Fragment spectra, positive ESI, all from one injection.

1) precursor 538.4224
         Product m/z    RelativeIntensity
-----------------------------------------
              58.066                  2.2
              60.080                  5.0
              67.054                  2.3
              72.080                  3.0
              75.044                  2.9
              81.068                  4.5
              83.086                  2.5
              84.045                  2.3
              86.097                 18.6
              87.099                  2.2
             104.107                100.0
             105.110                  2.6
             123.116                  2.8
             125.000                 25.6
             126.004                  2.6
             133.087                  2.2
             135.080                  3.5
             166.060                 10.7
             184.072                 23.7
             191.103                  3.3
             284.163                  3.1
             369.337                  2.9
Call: Composition C28H61NO6P+; not identified further. It comes off at 356 s.
Assigned peaks: 125.000: C2H6O4P+; 104.107: C5H14NO+; 86.097: C5H12N+; 60.080: C3H10N+

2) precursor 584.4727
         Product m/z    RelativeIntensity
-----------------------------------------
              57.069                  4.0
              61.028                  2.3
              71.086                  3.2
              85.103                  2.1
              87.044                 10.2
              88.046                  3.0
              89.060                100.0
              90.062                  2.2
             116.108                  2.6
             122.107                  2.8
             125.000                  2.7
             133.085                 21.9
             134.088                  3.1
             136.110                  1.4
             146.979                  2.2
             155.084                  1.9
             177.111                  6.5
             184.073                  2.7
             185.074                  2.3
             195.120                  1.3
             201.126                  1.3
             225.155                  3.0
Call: Likely formula C30H62O9 ([M+NH4]+, ion C30H66NO9+). It comes off at 358 s.
Chance of each structure for C30H62O9 [M+NH4]+: CCCCCCCCCCCCCCOCCOCCOCCOCCOCCOCCOCCOCCO: 0.45; not listed: 0.55
Assigned peaks: 177.111: C8H17O4+; 133.085: C6H13O3+; 89.060: C4H9O2+; 87.044: C4H7O2+; 57.069: C4H9+

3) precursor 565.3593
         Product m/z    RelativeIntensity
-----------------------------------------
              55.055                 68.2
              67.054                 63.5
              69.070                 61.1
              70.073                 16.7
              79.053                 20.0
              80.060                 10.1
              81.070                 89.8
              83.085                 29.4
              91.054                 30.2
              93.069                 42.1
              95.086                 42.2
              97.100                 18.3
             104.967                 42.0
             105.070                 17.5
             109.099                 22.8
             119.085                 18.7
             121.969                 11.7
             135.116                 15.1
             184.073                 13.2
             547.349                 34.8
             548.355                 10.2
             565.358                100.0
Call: Best formula C28H52O11 as [M+H]+; not identified further. It comes off at 360 s.
Assigned peaks: 565.358: C28H53O11+ precursor; 547.349: C28H51O10+ loss of H2O; 135.116: C10H15+; 119.085: C9H11+; 105.070: C8H9+; 97.100: C7H13+; 95.086: C7H11+; 93.069: C7H9+; 91.054: C7H7+; 83.085: C6H11+; 81.070: C6H9+; 79.053: C6H7+; 69.070: C5H9+; 67.054: C5H7+; 55.055: C4H7+

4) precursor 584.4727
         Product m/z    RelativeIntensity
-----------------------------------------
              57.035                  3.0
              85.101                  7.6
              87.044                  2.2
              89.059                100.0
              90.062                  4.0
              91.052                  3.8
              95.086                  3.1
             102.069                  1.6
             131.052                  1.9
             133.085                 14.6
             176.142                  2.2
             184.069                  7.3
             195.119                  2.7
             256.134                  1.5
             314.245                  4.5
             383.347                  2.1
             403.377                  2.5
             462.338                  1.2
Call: Likely formula C30H62O9 ([M+NH4]+, ion C30H66NO9+). Likely class: Organooxygen compounds. It comes off at 366 s.
Chance of each structure for C30H62O9 [M+NH4]+: CCCCCCCCCCCCCCOCCOCCOCCOCCOCCOCCOCCOCCO: 0.45; not listed: 0.55
Assigned peaks: 133.085: C6H13O3+; 89.059: C4H9O2+; 85.101: C6H13+

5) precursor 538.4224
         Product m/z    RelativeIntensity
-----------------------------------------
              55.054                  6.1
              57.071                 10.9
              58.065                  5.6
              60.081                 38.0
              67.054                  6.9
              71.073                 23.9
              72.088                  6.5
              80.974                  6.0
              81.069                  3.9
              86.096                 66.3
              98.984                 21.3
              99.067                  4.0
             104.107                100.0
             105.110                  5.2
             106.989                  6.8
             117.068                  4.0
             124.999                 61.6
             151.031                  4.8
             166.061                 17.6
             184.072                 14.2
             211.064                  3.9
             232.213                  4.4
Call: Composition C28H61NO6P+; not identified further. It comes off at 376 s.
Assigned peaks: 124.999: C2H6O4P+; 106.989: C2H4O3P+; 104.107: C5H14NO+; 98.984: H4O4P+; 86.096: C5H12N+; 80.974: H2O3P+; 67.054: C5H7+; 60.081: C3H10N+; 58.065: C3H8N+; 57.071: C4H9+; 55.054: C4H7+

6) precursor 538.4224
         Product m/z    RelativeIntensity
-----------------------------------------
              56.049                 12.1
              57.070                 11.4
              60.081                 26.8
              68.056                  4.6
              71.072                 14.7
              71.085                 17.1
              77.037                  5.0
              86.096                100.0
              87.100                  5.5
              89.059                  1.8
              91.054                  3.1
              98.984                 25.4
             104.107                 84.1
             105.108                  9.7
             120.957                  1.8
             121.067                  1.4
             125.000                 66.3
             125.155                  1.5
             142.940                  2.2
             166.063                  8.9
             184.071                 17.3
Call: Composition C28H61NO6P+; not identified further. Likely class: Glycerophospholipids. It comes off at 377 s.
Assigned peaks: 166.063: C5H13NO3P+; 125.000: C2H6O4P+; 104.107: C5H14NO+; 98.984: H4O4P+; 86.096: C5H12N+; 71.085: C5H11+; 60.081: C3H10N+; 57.070: C4H9+; 56.049: C3H6N+

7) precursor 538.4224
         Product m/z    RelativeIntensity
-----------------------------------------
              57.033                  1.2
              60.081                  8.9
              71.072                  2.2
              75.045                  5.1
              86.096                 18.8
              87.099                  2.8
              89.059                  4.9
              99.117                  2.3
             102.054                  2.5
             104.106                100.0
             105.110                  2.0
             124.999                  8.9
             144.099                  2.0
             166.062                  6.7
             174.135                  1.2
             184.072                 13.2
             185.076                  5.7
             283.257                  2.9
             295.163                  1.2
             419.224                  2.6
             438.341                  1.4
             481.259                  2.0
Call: Composition C28H61NO6P+; not identified further. Likely class: Glycerophospholipids. It comes off at 381 s.
Assigned peaks: 166.062: C5H13NO3P+; 124.999: C2H6O4P+; 104.106: C5H14NO+; 86.096: C5H12N+; 60.081: C3H10N+

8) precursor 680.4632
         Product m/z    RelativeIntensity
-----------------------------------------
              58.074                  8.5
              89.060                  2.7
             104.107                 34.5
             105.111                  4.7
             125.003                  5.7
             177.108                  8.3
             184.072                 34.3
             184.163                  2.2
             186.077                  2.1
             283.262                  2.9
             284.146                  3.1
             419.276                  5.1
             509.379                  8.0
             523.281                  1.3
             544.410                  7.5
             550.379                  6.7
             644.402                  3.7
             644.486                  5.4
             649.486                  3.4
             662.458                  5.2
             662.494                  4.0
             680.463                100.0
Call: ether phosphatidylcholine; PC O-30:6; C38H66NO7P; [M+H]+. It comes off at 396 s.
Assigned peaks: 680.463: C38H67NO7P+ precursor; 544.410: C30H59NO5P+; 283.262: C18H35O2+; 104.107: C5H14NO+

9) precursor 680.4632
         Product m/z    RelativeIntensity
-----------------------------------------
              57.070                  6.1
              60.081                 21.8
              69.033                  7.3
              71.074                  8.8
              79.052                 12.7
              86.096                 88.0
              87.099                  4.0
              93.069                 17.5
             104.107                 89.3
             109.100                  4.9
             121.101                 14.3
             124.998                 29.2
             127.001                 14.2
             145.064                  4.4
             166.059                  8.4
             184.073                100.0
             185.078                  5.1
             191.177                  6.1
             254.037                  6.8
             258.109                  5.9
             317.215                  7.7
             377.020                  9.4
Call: Lipid: PC O-30:6 (C38H66NO7P, [M+H]+). Only the total of carbons and double bonds is known. It comes off at 398 s.
Assigned peaks: 258.109: C8H21NO6P+; 145.064: C10H9O+; 121.101: C9H13+; 109.100: C8H13+; 104.107: C5H14NO+; 93.069: C7H9+; 86.096: C5H12N+; 69.033: C4H5O+; 60.081: C3H10N+; 57.070: C4H9+

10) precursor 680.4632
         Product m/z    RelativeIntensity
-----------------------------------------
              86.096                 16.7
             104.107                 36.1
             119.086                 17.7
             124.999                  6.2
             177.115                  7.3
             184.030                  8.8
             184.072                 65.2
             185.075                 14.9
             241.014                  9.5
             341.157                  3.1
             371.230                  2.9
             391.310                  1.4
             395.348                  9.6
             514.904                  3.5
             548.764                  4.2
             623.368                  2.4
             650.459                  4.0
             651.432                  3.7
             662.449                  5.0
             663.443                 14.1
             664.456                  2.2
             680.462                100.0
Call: Lipid: PC O-30:6 (C38H66NO7P, [M+H]+). It comes off at 400 s.
Assigned peaks: 680.462: C38H67NO7P+ precursor; 124.999: C2H6O4P+; 104.107: C5H14NO+; 86.096: C5H12N+

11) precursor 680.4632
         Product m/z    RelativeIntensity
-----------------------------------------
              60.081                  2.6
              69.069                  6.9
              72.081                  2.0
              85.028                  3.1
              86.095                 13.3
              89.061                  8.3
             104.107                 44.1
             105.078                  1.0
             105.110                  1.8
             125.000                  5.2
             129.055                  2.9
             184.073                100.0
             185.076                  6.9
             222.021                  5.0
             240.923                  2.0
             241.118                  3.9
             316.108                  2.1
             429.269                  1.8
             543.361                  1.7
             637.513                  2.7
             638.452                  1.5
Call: [M+H]+ of PC O-30:6, C38H66NO7P (rule-based lipid annotation). It comes off at 401 s.
Assigned peaks: 125.000: C2H6O4P+; 104.107: C5H14NO+; 69.069: C5H9+

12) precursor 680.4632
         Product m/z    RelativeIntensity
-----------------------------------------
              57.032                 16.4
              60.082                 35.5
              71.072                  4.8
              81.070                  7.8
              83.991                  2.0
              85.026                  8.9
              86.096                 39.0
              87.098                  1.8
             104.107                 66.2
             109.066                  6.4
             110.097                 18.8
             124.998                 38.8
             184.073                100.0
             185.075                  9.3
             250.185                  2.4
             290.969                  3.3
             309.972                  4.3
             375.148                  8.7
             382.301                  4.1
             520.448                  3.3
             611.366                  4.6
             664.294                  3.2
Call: Level 3: PC O-30:6 | C38H66NO7P | [M+H]+. It comes off at 401 s.
Assigned peaks: 110.097: C7H12N+; 104.107: C5H14NO+; 86.096: C5H12N+; 81.070: C6H9+

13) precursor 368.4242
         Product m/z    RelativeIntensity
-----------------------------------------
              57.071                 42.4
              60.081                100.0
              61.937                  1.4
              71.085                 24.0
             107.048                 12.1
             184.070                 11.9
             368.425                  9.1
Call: Likely formula C25H54N ([M]+, ion C25H54N+). Likely class: Organonitrogen compounds. It comes off at 405 s.
Chance of each structure for C25H54N [M]+: docosyl(trimethyl)azanium, CCCCCCCCCCCCCCCCCCCCCC[N+](C)(C)C: 0.63; not listed: 0.37
Assigned peaks: 368.425: C25H54N+ precursor; 71.085: C5H11+; 60.081: C3H10N+; 57.071: C4H9+

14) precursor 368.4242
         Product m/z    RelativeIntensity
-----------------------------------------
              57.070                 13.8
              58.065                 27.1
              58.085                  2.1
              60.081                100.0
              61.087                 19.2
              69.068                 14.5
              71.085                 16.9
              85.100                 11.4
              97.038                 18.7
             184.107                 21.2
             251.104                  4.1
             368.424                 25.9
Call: Likely formula C25H54N ([M]+, ion C25H54N+). Likely class: Organonitrogen compounds. It comes off at 410 s.
Chance of each structure for C25H54N [M]+: docosyl(trimethyl)azanium, CCCCCCCCCCCCCCCCCCCCCC[N+](C)(C)C: 0.61; not listed: 0.39
Assigned peaks: 368.424: C25H54N+ precursor; 85.100: C6H13+; 71.085: C5H11+; 60.081: C3H10N+; 58.065: C3H8N+; 57.070: C4H9+

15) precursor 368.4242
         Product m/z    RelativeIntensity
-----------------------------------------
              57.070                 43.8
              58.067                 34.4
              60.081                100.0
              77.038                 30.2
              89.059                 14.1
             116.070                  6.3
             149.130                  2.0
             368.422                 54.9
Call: Likely formula C25H54N ([M]+, ion C25H54N+). Likely class: Organonitrogen compounds. It comes off at 412 s.
Chance of each structure for C25H54N [M]+: docosyl(trimethyl)azanium, CCCCCCCCCCCCCCCCCCCCCC[N+](C)(C)C: 0.62; not listed: 0.38
Assigned peaks: 368.422: C25H54N+ precursor; 60.081: C3H10N+; 57.070: C4H9+

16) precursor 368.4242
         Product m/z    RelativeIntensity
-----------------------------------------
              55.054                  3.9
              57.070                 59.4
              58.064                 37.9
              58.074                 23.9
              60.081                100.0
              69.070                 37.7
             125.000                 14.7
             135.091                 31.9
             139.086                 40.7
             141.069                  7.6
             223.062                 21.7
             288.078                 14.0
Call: Composition C25H54N+; not identified further. Likely class: Organonitrogen compounds. It comes off at 414 s.
Chance of each structure for C25H54N [M]+: docosyl(trimethyl)azanium, CCCCCCCCCCCCCCCCCCCCCC[N+](C)(C)C: 0.30; methyltrioctylammonium, CCCCCCCC[N+](C)(CCCCCCCC)CCCCCCCC: 0.03; not listed: 0.67
Assigned peaks: 69.070: C5H9+; 60.081: C3H10N+; 58.064: C3H8N+; 57.070: C4H9+

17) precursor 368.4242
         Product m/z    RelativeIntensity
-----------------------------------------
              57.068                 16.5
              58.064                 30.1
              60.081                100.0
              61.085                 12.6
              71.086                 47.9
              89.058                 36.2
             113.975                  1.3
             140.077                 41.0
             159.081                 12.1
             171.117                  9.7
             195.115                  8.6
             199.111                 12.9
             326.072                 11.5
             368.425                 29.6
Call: Composition C25H54N+; not identified further. Likely class: Organonitrogen compounds. It comes off at 428 s.
Chance of each structure for C25H54N [M]+: docosyl(trimethyl)azanium, CCCCCCCCCCCCCCCCCCCCCC[N+](C)(C)C: 0.30; methyltrioctylammonium, CCCCCCCC[N+](C)(CCCCCCCC)CCCCCCCC: 0.03; not listed: 0.67
Assigned peaks: 368.425: C25H54N+ precursor; 71.086: C5H11+; 60.081: C3H10N+; 58.064: C3H8N+

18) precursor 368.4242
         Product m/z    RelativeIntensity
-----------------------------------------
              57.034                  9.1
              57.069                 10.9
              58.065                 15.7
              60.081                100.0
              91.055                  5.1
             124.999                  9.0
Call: Likely formula C25H54N ([M]+, ion C25H54N+). Likely class: Organonitrogen compounds. It comes off at 435 s.
Chance of each structure for C25H54N [M]+: docosyl(trimethyl)azanium, CCCCCCCCCCCCCCCCCCCCCC[N+](C)(C)C: 0.63; not listed: 0.37
Assigned peaks: 60.081: C3H10N+; 58.065: C3H8N+; 57.069: C4H9+

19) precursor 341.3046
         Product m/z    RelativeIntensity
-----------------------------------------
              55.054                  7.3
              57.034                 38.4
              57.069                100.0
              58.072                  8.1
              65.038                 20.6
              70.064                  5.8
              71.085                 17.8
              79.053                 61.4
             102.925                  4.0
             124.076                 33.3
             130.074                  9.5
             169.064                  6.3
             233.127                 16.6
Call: Composition C21H41O3+; not identified further. It comes off at 442 s.
Assigned peaks: 79.053: C6H7+; 71.085: C5H11+; 65.038: C5H5+; 57.069: C4H9+; 57.034: C3H5O+; 55.054: C4H7+

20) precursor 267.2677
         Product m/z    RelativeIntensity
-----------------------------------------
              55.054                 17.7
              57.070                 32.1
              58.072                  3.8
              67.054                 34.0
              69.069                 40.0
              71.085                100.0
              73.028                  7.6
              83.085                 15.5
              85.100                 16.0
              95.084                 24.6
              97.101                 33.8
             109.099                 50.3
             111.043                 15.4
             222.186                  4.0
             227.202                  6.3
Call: Composition C18H35O+; not identified further. It comes off at 444 s.
Assigned peaks: 97.101: C7H13+; 85.100: C6H13+; 83.085: C6H11+; 71.085: C5H11+; 69.069: C5H9+; 67.054: C5H7+; 57.070: C4H9+; 55.054: C4H7+

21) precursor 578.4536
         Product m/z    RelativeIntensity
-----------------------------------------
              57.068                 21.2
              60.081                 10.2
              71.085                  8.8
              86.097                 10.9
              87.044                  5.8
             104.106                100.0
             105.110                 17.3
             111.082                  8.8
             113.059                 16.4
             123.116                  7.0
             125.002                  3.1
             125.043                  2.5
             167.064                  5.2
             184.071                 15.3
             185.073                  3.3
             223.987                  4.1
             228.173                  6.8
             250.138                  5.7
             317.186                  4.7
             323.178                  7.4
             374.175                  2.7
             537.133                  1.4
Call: Composition C31H65NO6P+; not identified further. Likely class: Glycerophospholipids. It comes off at 450 s.
Assigned peaks: 317.186: C16H30O4P+; 123.116: C9H15+; 113.059: C6H9O2+; 104.106: C5H14NO+; 87.044: C4H7O2+; 86.097: C5H12N+; 71.085: C5H11+; 60.081: C3H10N+

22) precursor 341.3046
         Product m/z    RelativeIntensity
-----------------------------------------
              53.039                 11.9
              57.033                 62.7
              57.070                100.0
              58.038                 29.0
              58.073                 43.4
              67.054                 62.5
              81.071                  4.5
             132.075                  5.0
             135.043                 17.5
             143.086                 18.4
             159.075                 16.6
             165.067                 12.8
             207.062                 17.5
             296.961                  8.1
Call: Composition C21H41O3+; not identified further. It comes off at 452 s.
Assigned peaks: 81.071: C6H9+; 67.054: C5H7+; 57.070: C4H9+; 57.033: C3H5O+; 53.039: C4H5+

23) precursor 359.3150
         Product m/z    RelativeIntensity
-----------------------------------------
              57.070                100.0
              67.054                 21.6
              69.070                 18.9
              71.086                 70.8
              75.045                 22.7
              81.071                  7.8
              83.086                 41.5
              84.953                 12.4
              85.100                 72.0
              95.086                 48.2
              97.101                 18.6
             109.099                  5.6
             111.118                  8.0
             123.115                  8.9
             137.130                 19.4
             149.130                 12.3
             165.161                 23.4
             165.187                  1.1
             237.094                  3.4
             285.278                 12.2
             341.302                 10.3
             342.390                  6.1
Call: [M+H]+ of MG 18:0, C21H42O4; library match, given at the level the spectrum supports. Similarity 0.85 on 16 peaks. It comes off at 453 s.
Assigned peaks: 285.278: C18H37O2+ loss of C3H6O2; 97.101: C7H13+; 95.086: C7H11+; 83.086: C6H11+; 81.071: C6H9+; 75.045: C3H7O2+; 71.086: C5H11+; 69.070: C5H9+; 67.054: C5H7+; 57.070: C4H9+

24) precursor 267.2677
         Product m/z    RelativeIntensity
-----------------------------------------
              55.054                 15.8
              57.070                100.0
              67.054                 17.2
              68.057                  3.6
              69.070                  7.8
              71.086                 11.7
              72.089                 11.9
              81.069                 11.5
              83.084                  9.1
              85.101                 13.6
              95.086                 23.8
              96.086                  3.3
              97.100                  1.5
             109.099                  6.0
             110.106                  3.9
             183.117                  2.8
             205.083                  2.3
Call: Composition C18H35O+; not identified further. Likely class: Fatty Acyls. It comes off at 453 s.
Assigned peaks: 95.086: C7H11+; 85.101: C6H13+; 81.069: C6H9+; 71.086: C5H11+; 69.070: C5H9+; 67.054: C5H7+; 57.070: C4H9+; 55.054: C4H7+

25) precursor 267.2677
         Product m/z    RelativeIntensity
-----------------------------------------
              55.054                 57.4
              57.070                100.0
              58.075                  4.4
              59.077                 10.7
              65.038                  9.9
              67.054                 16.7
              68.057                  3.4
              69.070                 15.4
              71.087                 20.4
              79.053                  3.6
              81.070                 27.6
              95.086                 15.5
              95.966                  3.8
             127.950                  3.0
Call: Composition C18H35O+; not identified further. It comes off at 454 s.
Assigned peaks: 95.086: C7H11+; 81.070: C6H9+; 69.070: C5H9+; 67.054: C5H7+; 65.038: C5H5+; 57.070: C4H9+; 55.054: C4H7+

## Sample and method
Sample origin: Tunicata
MS platform: 6545 Q-TOF LC/MS
Study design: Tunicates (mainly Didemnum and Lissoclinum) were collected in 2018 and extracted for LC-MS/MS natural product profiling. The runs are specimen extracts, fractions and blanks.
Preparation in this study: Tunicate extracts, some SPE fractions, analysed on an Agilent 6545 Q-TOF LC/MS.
Material: tunicate
Method: Agilent 6545 Q-TOF LC/MS
Project: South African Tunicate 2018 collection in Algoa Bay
